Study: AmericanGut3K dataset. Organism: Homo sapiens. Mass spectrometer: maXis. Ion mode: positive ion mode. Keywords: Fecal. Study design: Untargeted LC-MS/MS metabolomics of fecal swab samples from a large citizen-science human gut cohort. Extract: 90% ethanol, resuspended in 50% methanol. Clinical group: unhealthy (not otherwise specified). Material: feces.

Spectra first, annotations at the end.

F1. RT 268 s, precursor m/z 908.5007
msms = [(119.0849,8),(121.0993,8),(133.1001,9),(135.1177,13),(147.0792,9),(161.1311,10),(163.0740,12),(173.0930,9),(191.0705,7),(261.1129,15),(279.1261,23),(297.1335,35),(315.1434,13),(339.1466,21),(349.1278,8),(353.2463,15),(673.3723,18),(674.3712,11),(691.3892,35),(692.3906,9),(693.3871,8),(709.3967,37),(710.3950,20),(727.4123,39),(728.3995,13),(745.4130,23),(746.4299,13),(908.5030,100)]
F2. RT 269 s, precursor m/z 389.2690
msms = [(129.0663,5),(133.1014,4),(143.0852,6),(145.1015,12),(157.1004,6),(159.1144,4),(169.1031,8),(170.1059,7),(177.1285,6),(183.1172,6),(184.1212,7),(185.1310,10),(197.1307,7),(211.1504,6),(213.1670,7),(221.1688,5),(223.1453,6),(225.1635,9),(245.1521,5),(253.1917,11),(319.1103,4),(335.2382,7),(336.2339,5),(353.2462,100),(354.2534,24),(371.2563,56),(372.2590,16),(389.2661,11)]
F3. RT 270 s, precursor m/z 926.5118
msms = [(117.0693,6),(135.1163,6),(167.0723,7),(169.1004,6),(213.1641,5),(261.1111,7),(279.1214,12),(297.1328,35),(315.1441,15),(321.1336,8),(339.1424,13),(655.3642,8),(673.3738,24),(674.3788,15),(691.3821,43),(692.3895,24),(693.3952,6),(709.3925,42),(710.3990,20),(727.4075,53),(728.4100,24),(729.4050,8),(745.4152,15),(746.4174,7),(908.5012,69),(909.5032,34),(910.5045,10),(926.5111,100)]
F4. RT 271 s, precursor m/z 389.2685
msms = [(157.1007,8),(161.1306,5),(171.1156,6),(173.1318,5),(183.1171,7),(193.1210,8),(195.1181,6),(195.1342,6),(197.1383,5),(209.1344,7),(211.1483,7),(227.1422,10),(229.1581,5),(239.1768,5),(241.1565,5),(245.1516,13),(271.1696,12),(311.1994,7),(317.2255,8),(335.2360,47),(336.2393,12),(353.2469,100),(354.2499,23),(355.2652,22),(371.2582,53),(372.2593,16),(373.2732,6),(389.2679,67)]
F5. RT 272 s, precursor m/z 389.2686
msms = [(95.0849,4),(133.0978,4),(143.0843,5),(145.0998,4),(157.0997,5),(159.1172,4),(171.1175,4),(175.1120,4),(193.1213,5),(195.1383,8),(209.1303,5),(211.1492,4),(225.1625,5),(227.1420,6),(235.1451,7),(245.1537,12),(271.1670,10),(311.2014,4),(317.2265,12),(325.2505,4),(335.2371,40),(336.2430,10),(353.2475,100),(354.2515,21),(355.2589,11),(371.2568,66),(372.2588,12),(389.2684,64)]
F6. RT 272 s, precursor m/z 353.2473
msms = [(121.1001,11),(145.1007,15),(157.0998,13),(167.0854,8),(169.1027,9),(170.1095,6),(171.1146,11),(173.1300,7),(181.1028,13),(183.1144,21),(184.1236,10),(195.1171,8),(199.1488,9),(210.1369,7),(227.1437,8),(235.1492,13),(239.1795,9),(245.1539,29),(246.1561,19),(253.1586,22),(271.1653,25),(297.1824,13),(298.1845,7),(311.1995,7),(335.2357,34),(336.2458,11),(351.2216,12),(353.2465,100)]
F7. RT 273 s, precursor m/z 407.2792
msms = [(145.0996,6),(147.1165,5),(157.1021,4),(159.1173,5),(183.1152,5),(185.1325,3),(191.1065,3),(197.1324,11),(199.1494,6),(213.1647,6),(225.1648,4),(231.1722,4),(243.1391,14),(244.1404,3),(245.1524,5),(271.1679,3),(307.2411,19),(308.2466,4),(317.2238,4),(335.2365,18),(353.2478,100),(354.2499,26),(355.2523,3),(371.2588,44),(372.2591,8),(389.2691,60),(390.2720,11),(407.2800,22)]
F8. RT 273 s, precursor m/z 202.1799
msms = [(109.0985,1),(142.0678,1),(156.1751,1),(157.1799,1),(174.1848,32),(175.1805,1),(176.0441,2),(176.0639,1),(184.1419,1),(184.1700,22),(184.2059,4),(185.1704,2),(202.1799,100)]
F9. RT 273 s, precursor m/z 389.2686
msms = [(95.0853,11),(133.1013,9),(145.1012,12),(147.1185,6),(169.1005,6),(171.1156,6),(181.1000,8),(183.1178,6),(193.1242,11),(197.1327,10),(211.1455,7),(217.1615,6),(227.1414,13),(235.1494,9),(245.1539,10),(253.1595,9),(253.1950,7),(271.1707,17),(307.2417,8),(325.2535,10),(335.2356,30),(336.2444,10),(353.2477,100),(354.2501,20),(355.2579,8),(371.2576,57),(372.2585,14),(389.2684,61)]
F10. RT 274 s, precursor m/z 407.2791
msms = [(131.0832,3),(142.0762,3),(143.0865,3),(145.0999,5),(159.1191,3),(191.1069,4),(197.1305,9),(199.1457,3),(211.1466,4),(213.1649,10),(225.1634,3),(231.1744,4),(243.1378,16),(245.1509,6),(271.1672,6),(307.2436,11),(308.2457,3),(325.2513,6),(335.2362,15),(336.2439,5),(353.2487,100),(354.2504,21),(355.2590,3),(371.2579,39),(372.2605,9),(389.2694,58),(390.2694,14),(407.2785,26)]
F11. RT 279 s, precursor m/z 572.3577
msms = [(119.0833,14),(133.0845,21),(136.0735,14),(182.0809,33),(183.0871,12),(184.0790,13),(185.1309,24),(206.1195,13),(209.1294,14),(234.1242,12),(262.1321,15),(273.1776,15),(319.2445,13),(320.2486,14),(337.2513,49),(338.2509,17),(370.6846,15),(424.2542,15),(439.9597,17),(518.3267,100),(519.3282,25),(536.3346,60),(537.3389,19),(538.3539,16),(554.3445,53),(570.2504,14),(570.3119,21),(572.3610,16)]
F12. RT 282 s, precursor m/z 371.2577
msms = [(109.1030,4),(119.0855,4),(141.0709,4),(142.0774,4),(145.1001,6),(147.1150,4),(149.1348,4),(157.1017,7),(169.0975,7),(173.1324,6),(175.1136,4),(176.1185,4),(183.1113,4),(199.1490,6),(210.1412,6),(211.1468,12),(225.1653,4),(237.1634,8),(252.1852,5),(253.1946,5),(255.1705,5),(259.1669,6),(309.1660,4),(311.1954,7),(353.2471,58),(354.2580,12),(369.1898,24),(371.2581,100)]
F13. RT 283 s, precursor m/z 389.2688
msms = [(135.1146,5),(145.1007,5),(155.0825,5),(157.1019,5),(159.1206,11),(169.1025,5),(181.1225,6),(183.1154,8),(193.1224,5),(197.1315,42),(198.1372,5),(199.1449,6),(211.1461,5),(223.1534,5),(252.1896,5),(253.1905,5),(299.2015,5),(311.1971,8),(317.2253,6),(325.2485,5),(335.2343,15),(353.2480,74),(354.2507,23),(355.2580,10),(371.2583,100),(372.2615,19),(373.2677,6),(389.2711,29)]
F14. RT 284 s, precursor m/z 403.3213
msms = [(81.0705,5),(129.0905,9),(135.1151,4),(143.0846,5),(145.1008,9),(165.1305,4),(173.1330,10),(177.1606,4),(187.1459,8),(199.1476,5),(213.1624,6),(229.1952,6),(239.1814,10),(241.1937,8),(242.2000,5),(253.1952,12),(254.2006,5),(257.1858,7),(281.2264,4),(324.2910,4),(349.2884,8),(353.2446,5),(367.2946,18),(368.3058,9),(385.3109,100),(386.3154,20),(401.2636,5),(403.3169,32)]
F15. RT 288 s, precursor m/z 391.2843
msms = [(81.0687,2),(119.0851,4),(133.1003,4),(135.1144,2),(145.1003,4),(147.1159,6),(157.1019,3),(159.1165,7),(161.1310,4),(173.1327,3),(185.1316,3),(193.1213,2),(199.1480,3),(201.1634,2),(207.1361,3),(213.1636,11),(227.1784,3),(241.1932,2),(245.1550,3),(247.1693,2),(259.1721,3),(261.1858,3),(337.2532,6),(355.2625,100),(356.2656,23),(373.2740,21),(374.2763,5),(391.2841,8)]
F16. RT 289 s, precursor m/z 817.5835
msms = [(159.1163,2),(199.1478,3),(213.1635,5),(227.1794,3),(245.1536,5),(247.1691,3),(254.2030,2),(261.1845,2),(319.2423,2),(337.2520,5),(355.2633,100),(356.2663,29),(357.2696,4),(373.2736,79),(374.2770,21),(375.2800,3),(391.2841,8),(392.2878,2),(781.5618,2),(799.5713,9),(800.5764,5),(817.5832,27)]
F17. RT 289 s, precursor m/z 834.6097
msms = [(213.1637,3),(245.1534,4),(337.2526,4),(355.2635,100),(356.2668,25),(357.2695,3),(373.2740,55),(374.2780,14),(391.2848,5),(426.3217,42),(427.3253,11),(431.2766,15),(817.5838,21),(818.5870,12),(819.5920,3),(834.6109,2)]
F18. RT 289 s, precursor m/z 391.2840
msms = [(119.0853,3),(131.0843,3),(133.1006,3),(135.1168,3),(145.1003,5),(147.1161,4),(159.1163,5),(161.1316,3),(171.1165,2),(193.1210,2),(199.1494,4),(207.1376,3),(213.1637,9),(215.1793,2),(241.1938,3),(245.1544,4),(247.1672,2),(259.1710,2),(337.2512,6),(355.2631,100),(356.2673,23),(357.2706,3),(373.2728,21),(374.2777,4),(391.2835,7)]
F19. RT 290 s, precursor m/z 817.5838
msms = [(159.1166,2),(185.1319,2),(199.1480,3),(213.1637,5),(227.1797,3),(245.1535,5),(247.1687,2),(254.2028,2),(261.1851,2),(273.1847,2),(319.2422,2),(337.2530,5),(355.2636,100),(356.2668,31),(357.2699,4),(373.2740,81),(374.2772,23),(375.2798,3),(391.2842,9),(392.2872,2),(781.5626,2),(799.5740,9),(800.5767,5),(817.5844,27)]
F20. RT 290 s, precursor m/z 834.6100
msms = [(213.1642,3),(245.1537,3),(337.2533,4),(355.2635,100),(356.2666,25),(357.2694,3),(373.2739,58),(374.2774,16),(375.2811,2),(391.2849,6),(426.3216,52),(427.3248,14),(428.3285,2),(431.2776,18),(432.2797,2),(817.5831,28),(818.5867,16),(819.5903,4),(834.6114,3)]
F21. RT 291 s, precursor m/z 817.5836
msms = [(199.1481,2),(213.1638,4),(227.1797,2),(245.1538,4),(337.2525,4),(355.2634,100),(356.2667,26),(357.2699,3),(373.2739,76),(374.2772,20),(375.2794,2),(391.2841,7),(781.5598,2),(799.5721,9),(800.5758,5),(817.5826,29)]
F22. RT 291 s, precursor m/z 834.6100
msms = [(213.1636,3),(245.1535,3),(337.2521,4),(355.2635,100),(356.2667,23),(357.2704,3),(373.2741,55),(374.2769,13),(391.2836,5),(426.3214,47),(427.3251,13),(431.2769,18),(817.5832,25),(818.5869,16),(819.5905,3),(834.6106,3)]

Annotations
F1 (908.5007): Composition C47H74NO16+; not identified further.
Ranked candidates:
  Nystatin, CC1C=CC=CCCC=CC=CC=CC=CC(OC2OC(C)C(O)C(N)C2O)CC2OC(O)(CC(O)C(O)CCC(O)CC(O)CC(O)CC(=O)OC(C)C(C)C1O)CC(O)C2C(=O)O as [M+H-H2O]+ 0.09
  CC1C=CC=CC=CC=CC=CC=CC=CC(OC2OC(C)C(O)C(N)C2O)CC2OC(O)(CC(O)CC(O)C(O)CCC(O)CC(O)CC(=O)OC(C)C(C)C1)CC(O)C2C(=O)O as [M+H]+ 0.05
  CC1C=CC=CC=CC=CC=CC=CC=CC(OC2OC(C)C(O)C(N)C2O)CC2OC(O)(CCC2C(=O)O)CC(O)CC(O)C(O)CCC(O)CC(O)CC(=O)OC(C)C(C)C1O as [M+H]+ 0.04
  CC1C=CC=CC=CC=CC=CC=CC=CC(OC2OC(C)C(O)C(N)C2O)CC2OC(O)(CC(O)CCCC(O)CC(O)CC(O)CC(=O)OC(C)C(C)C1O)CC(O)C2C(=O)O as [M+H]+ 0.03
  other 0.79
Fragment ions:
  908.5030: precursor
  746.4299: C37H64NO14+
  745.4130: C41H61O12+
  728.3995: C40H58NO11+
  710.3950: C33H60NO15+
  709.3967: C34H61O15+
  691.3892: C34H59O14+
  674.3712: C33H56NO13+
  353.2463: C24H33O2+
  349.1278: C18H21O7+
  339.1466: C20H21NO4+•
  315.1434: C15H23O7+
  297.1335: C15H21O6+
  279.1261: C18H17NO2+•
  261.1129: C15H17O4+
  191.0705: C11H11O3+
  163.0740: C10H11O2+
  147.0792: C10H11O+
  133.1001: C10H13+
  119.0849: C9H11+
F2 (389.2690): Composition C24H37O4+; not identified further.
Fragment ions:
  389.2661: precursor
  371.2563: C24H35O3+ (loss of H2O)
  354.2534: C24H34O2+•
  353.2462: C24H33O2+ (loss of 2 H2O)
  245.1521: C16H21O2+
  225.1635: C17H21+
  185.1310: C14H17+
  183.1172: C14H15+
  157.1004: C12H13+
  145.1015: C11H13+
  143.0852: C11H11+
  133.1014: C10H13+
F3 (926.5118): C47H75NO17, [M+H]+: Nystatin or an isomer (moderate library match). C1=CCCC=CC=CC=CC=CC(OC2OC(C)C(O)C(N)C2O)CC2OC(O)(CC(O)C(O)CCC(O)CC(O)CC(O)CC(=O)OC(C)C(C)C(O)C(C)C=C1)CC(O)C2C(=O)O.
Fragment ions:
  926.5111: precursor
  908.5012: C47H74NO16+ (loss of H2O)
  745.4152: C41H61O12+
  727.4075: C34H63O16+
  673.3738: C34H57O13+
  655.3642: C34H55O12+
  339.1424: C17H23O7+
  321.1336: C17H21O6+
  315.1441: C15H23O7+
  297.1328: C15H21O6+
  279.1214: C15H19O5+
  213.1641: C16H21+
  135.1163: C10H15+
F4 (389.2685): Composition C24H37O4+; not identified further.
Fragment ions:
  389.2679: precursor
  371.2582: C24H35O3+ (loss of H2O)
  353.2469: C24H33O2+ (loss of 2 H2O)
  335.2360: C24H31O+ (loss of 3 H2O)
  317.2255: C24H29+ (loss of H8O4)
  311.1994: C21H27O2+ (loss of C3H10O2)
  271.1696: C18H23O2+
  229.1581: C16H21O+
  227.1422: C16H19O+
  211.1483: C16H19+
  193.1210: C12H17O2+
  183.1171: C14H15+
  173.1318: C13H17+
  171.1156: C13H15+
  157.1007: C12H13+
F5 (389.2686): Composition C24H37O4+; not identified further.
Fragment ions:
  389.2684: precursor
  371.2568: C24H35O3+ (loss of H2O)
  353.2475: C24H33O2+ (loss of 2 H2O)
  335.2371: C24H31O+ (loss of 3 H2O)
  325.2505: C23H33O+ (loss of CH2O2 + H2O)
  317.2265: C24H29+ (loss of H8O4)
  311.2014: C21H27O2+ (loss of C3H10O2)
  245.1537: C16H21O2+
  227.1420: C16H19O+
  225.1625: C17H21+
  195.1383: C12H19O2+
  193.1213: C12H17O2+
  159.1172: C12H15+
  143.0843: C11H11+
  95.0849: C7H11+
F6 (353.2473): Composition C24H33O2+; not identified further.
Fragment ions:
  353.2465: precursor
  336.2458: C24H32O+•
  335.2357: C24H31O+ (loss of H2O)
  311.1995: C21H27O2+ (loss of C3H6)
  297.1824: C20H25O2+ (loss of C4H8)
  253.1586: C18H21O+
  245.1539: C16H21O2+
  239.1795: C18H23+
  227.1437: C16H19O+
  195.1171: C15H15+
  184.1236: C14H16+•
  170.1095: C13H14+•
  167.0854: C13H11+
  157.0998: C12H13+
  145.1007: C11H13+
  121.1001: C9H13+
F7 (407.2792): Level 3: C24H38O5 | [M+H]+ | 3-alpha-7-beta-12-keto or isomer | CC(CCC(=O)O)C1CCC2C3C(O)CC4CC(O)CCC4(C)C3CC(=O)C12C.
Fragment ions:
  407.2800: precursor
  389.2691: C24H37O4+ (loss of H2O)
  371.2588: C24H35O3+ (loss of 2 H2O)
  353.2478: C24H33O2+ (loss of 3 H2O)
  335.2365: C24H31O+ (loss of H8O4)
  307.2411: C23H31+
  245.1524: C16H21O2+
  197.1324: C15H17+
  191.1065: C12H15O2+
  185.1325: C14H17+
  159.1173: C12H15+
  147.1165: C11H15+
F8 (202.1799): Ion C11H24NO2+, likely [M+H]+ of C11H23NO2; structure open.
Ranked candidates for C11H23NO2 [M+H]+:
  CCCCCCCCN(C=O)CCO (in silico) 0.18
  other 0.82
Fragment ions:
  202.1799: precursor
  184.1700: C11H22NO+ (loss of H2O)
  174.1848: C10H24NO+ (loss of CO)
  156.1751: C10H22N+ (loss of CH2O2)
F9 (389.2686): Composition C24H37O4+; not identified further.
Fragment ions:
  389.2684: precursor
  371.2576: C24H35O3+ (loss of H2O)
  353.2477: C24H33O2+ (loss of 2 H2O)
  336.2444: C24H32O+•
  335.2356: C24H31O+ (loss of 3 H2O)
  325.2535: C23H33O+ (loss of CH2O2 + H2O)
  307.2417: C23H31+ (loss of CH6O4)
  253.1950: C19H25+
  245.1539: C16H21O2+
  227.1414: C16H19O+
  197.1327: C15H17+
  181.1000: C14H13+
  171.1156: C13H15+
  169.1005: C13H13+
  145.1012: C11H13+
  133.1013: C10H13+
  95.0853: C7H11+
F10 (407.2791): Formula C24H38O5, ion [M+H]+. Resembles 3-alpha-7-beta-12-keto (CC(CCC(=O)O)C1CCC2C3C(O)CC4CC(O)CCC4(C)C3CC(=O)C12C) but not peak for peak; possibly an isomer.
Fragment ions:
  407.2785: precursor
  389.2694: C24H37O4+ (loss of H2O)
  371.2579: C24H35O3+ (loss of 2 H2O)
  353.2487: C24H33O2+ (loss of 3 H2O)
  335.2362: C24H31O+ (loss of H8O4)
  325.2513: C23H33O+ (loss of CH6O4)
  231.1744: C16H23O+
  211.1466: C16H19+
  191.1069: C12H15O2+
  145.0999: C11H13+
F11 (572.3577): Composition C33H50NO7+; not identified further. Class: Steroids and steroid derivatives.
Ranked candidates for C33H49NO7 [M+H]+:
  Tyr-CA, CC(CCC(=O)NC(Cc1ccc(O)cc1)C(=O)O)C1CCC2C3C(O)CC4CC(O)CCC4(C)C3CC(O)C12C 0.23
  other 0.77
Fragment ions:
  572.3610: precursor
  554.3445: C33H48NO6+ (loss of H2O)
  536.3346: C33H46NO5+ (loss of 2 H2O)
  518.3267: C33H44NO4+ (loss of 3 H2O)
  338.2509: C16H36NO6+
  337.2513: C24H33O+
  320.2486: C24H32+•
  234.1242: C14H18O3+•
  182.0809: C9H12NO3+
F12 (371.2577): Composition C24H35O3+; not identified further.
Fragment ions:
  371.2581: precursor
  353.2471: C24H33O2+ (loss of H2O)
  253.1946: C19H25+
  237.1634: C18H21+
  211.1468: C16H19+
  173.1324: C13H17+
  157.1017: C12H13+
  145.1001: C11H13+
  119.0855: C9H11+
F13 (389.2688): Composition C24H37O4+; not identified further. Class: Steroids and steroid derivatives.
Ranked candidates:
  3beta-Hydroxy-11-oxo-5beta-chol-8-en-24-oic Acid, CC(CCC(=O)O)C1CCC2C3=C(C(=O)CC21C)C1(C)CCC(O)CC1CC3 as [M+H]+ 0.04
  3,12-Diketocholanic acid, CC(CCC(=O)O)C1CCC2C3CCC4CC(=O)CCC4(C)C3CC(=O)C12C as [M+H]+ 0.04
  3beta,7alpha,12alpha-Trihydroxychol-5-en-24-oic Acid, CC(CCC(=O)O)C1CCC2C3C(O)C=C4CC(O)CCC4(C)C3CC(O)C12C as [M+H-H2O]+ 0.03
  other 0.89
Fragment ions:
  389.2711: precursor
  371.2583: C24H35O3+ (loss of H2O)
  353.2480: C24H33O2+ (loss of 2 H2O)
  335.2343: C24H31O+ (loss of 3 H2O)
  317.2253: C24H29+ (loss of H8O4)
  299.2015: C20H27O2+ (loss of C4H10O2)
  197.1315: C15H17+
  193.1224: C12H17O2+
  183.1154: C14H15+
  181.1225: C11H17O2+
  145.1007: C11H13+
F14 (403.3213): Composition C26H43O3+; not identified further. Class: Steroids and steroid derivatives.
Fragment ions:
  403.3169: precursor
  385.3109: C26H41O2+ (loss of H2O)
  349.2884: C26H37+ (loss of 3 H2O)
  241.1937: C18H25+
  229.1952: C17H25+
  213.1624: C16H21+
  199.1476: C15H19+
  173.1330: C13H17+
  145.1008: C11H13+
  143.0846: C11H11+
  129.0905: C7H13O2+
  81.0705: C6H9+
F15 (391.2843): cholic acid, C24H40O5, [M+H-H2O]+, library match (level 2). SMILES CC(CCC(=O)O)C1CCC2C3C(O)CC4CC(O)CCC4(C)C3CC(O)C12C Could also be CC(CCC(=O)O)C1CCC2(O)C3C(O)CC4CC(O)CCC4(C)C3CCC12C.
Fragment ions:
  391.2841: precursor
  373.2740: C24H37O3+ (loss of H2O)
  355.2625: C24H35O2+ (loss of 2 H2O)
  337.2532: C24H33O+ (loss of 3 H2O)
  247.1693: C16H23O2+
  241.1932: C18H25+
  227.1784: C17H23+
  213.1636: C16H21+
  201.1634: C15H21+
  199.1480: C15H19+
  193.1213: C12H17O2+
  185.1316: C14H17+
  173.1327: C13H17+
  159.1165: C12H15+
  147.1159: C11H15+
  145.1003: C11H13+
  133.1003: C10H13+
  119.0851: C9H11+
F16 (817.5835): Composition C48H81O10+; not identified further.
Fragment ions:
  817.5832: precursor
  799.5713: C48H79O9+ (loss of H2O)
  391.2841: C24H39O4+
  373.2736: C24H37O3+
  355.2633: C24H35O2+
  337.2520: C24H33O+
  245.1536: C16H21O2+
  213.1635: C16H21+
F17 (834.6097): Composition C48H84NO10+; not identified further.
Fragment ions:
  834.6109: precursor
  818.5870: C48H82O10+•
  817.5838: C48H81O10+ (loss of NH3)
  431.2766: C26H39O5+
  426.3217: C24H44NO5+
  391.2848: C24H39O4+
  373.2740: C24H37O3+
  355.2635: C24H35O2+
F18 (391.2840): [M+H-H2O]+, C24H40O5, CC(CCC(=O)O)C1CCC2C3C(O)CC4CC(O)CCC4(C)C3CC(O)C12C, cholic acid [level 2] Could also be CC(CCC(=O)O)C1CCC2(O)C3C(O)CC4CC(O)CCC4(C)C3CCC12C.
Fragment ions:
  391.2835: precursor
  373.2728: C24H37O3+ (loss of H2O)
  355.2631: C24H35O2+ (loss of 2 H2O)
  337.2512: C24H33O+ (loss of 3 H2O)
  247.1672: C16H23O2+
  245.1544: C16H21O2+
  241.1938: C18H25+
  215.1793: C16H23+
  213.1637: C16H21+
  207.1376: C13H19O2+
  193.1210: C12H17O2+
  171.1165: C13H15+
  161.1316: C12H17+
  159.1163: C12H15+
  147.1161: C11H15+
  145.1003: C11H13+
  135.1168: C10H15+
  133.1006: C10H13+
  131.0843: C10H11+
  119.0853: C9H11+
F19 (817.5838): Composition C48H81O10+; not identified further. Class: Steroids and steroid derivatives.
Fragment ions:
  817.5844: precursor
  799.5740: C48H79O9+ (loss of H2O)
  391.2842: C24H39O4+
  373.2740: C24H37O3+
  355.2636: C24H35O2+
  337.2530: C24H33O+
  245.1535: C16H21O2+
  213.1637: C16H21+
F20 (834.6100): Composition C48H84NO10+; not identified further. Class: Steroids and steroid derivatives.
Fragment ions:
  834.6114: precursor
  818.5867: C48H82O10+•
  817.5831: C48H81O10+ (loss of NH3)
  431.2776: C26H39O5+
  426.3216: C24H44NO5+
  391.2849: C24H39O4+
  373.2739: C24H37O3+
  355.2635: C24H35O2+
F21 (817.5836): Composition C48H81O10+; not identified further. Class: Steroids and steroid derivatives.
Fragment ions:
  817.5826: precursor
  799.5721: C48H79O9+ (loss of H2O)
  391.2841: C24H39O4+
  373.2739: C24H37O3+
  355.2634: C24H35O2+
  337.2525: C24H33O+
  245.1538: C16H21O2+
  213.1638: C16H21+
F22 (834.6100): Composition C48H84NO10+; not identified further.
Fragment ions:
  834.6106: precursor
  818.5869: C48H82O10+•
  817.5832: C48H81O10+ (loss of NH3)
  431.2769: C26H39O5+
  426.3214: C24H44NO5+
  391.2836: C24H39O4+
  373.2741: C24H37O3+
  355.2635: C24H35O2+
  337.2521: C24H33O+
